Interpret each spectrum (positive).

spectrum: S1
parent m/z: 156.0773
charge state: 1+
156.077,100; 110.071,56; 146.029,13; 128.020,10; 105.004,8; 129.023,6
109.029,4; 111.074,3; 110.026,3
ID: Ion C6H10N3O2+, likely [M+H]+ of C6H9N3O2; structure open. Likely class: Carboxylic acids and derivatives. Retention time: 0.3 min.
Structure candidates for C6H9N3O2 [M+H]+, most likely first: 0.34 histidine, NC(Cc1c[nH]cn1)C(=O)O; 0.06 2-amino-1,3-diazabicyclo[3.2.0]hept-2-ene-7-carboxylic acid, NC1=NCC2CC(C(=O)O)N12; 0.03 Cc1ncc(N)n1CC(=O)O (in silico); 0.57 not listed
Annotated peaks: 110.071 C5H8N3+ (CH2O2 lost); 156.077 C6H10N3O2+ (precursor)

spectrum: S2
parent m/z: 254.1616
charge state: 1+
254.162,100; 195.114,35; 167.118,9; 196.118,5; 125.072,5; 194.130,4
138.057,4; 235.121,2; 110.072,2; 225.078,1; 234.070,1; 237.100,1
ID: Ion C11H20N5O2+, likely [M+H]+ of C11H19N5O2; structure open. Likely class: Carboxylic acids and derivatives. Retention time: 0.3 min.
Structure candidates for C11H19N5O2 [M+H]+, most likely first: 0.45 Verpacamide A, NC(N)=NCCCC1NC(=O)C2CCCN2C1=O; 0.55 not listed
Annotated peaks: 110.072 C5H8N3+; 167.118 C9H15N2O+ (C2H5N3O lost); 194.130 C10H16N3O+ (CH4N2O lost); 195.114 C10H15N2O2+ (CH5N3 lost); 254.162 C11H20N5O2+ (precursor)

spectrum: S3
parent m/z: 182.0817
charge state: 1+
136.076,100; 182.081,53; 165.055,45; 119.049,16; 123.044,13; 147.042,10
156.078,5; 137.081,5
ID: C9H11NO3, seen as [M+H]+. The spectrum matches Tyrosine, NC(Cc1ccc(O)cc1)C(=O)O (MSI level 2). Belongs to Carboxylic acids and derivatives. Retention time: 0.3 min.
Annotated peaks: 119.049 C8H7O+ (CH5NO2 lost); 123.044 C7H7O2+ (C2H5NO lost); 136.076 C8H10NO+ (CH2O2 lost); 165.055 C9H9O3+ (NH3 lost); 182.081 C9H12NO3+ (precursor)

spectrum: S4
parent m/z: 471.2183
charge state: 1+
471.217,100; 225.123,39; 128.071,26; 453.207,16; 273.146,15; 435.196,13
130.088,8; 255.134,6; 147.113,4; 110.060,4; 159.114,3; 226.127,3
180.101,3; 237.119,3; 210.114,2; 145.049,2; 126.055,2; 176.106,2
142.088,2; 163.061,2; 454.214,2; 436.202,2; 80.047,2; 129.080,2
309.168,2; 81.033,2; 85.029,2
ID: Composition C18H35N2O12+; not identified further. Retention time: 0.3 min.
Annotated peaks: 81.033 C5H5O+; 85.029 C4H5O2+; 110.060 C6H8NO+; 126.055 C6H8NO2+; 128.071 C6H10NO2+; 145.049 C6H9O4+; 147.113 C6H15N2O2+; 159.114 C7H15N2O2+; 176.106 C11H14NO+; 210.114 C11H16NO3+; 225.123 C11H17N2O3+; 255.134 C12H19N2O4+; 273.146 C12H21N2O5+; 435.196 C18H31N2O10+ (2 H2O lost); 453.207 C18H33N2O11+ (H2O lost); 471.217 C18H35N2O12+ (precursor)

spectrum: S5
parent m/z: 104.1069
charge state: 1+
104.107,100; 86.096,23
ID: Composition C5H14NO+; not identified further. Retention time: 0.3 min.
Annotated peaks: 86.096 C5H12N+ (H2O lost); 104.107 C5H14NO+ (precursor)

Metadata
Source: Mus musculus
Acquired on: maXis
Preparation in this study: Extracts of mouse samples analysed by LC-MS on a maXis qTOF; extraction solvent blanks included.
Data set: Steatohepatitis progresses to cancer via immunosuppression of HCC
